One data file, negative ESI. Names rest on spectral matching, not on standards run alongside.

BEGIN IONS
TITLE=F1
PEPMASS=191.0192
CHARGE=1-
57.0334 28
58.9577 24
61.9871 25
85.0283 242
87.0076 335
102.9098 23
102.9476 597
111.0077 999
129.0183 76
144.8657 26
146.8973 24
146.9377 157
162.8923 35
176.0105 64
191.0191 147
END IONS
Neutral formula C6H8O7 ([M-H]-); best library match Citric acid, SMILES O=C(O)CC(O)(CC(=O)O)C(=O)O. Belongs to Carboxylic acids and derivatives. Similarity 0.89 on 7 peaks. Eluted at 630 s. CE 30.
Assigned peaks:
  191.0191 = precursor
  129.0183 = C5H5O4- loss of CH2O3
  111.0077 = C5H3O3- loss of CH4O4
  87.0076 = C3H3O3- loss of C3H4O4
  85.0283 = C4H5O2- loss of C2H2O5
  57.0334 = C3H5O- loss of C3H2O6

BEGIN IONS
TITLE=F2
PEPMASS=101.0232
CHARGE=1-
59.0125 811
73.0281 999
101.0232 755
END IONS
Composition C4H5O3-; not identified further. Confidence 0.91. Eluted at 629 s. CE 30.
Assigned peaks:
  101.0232 = precursor
  73.0281 = C3H5O2- loss of CO
  59.0125 = C2H3O2- loss of C2H2O

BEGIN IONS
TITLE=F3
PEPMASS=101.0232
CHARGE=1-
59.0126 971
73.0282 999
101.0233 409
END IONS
Composition C4H5O3-; not identified further. Confidence 0.91. Eluted at 633 s. CE 30.
Assigned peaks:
  101.0233 = precursor
  73.0282 = C3H5O2- loss of CO
  59.0126 = C2H3O2- loss of C2H2O

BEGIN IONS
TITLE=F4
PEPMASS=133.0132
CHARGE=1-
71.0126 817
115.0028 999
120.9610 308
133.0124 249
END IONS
Composition C4H5O5-; not identified further. Confidence 0.92. Eluted at 623 s. CE 30.
Assigned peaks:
  133.0124 = precursor
  115.0028 = C4H3O4- loss of H2O
  71.0126 = C3H3O2- loss of CH2O3

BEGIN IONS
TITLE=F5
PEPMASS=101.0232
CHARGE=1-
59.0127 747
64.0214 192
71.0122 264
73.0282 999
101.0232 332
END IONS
Composition C4H5O3-; not identified further. Confidence 0.91. Eluted at 626 s. CE 30.
Assigned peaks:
  101.0232 = precursor
  73.0282 = C3H5O2- loss of CO
  71.0122 = C3H3O2- loss of CH2O
  59.0127 = C2H3O2- loss of C2H2O

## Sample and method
Organism: Arabidopsis thaliana
Acquired on: Thermo Q Exactive HF hybrid Orbitrap
Material: plant tissue
Method: HILIC amide, negative mode
Study: Arabidopsis Nit1 knockout metabolomics
Repository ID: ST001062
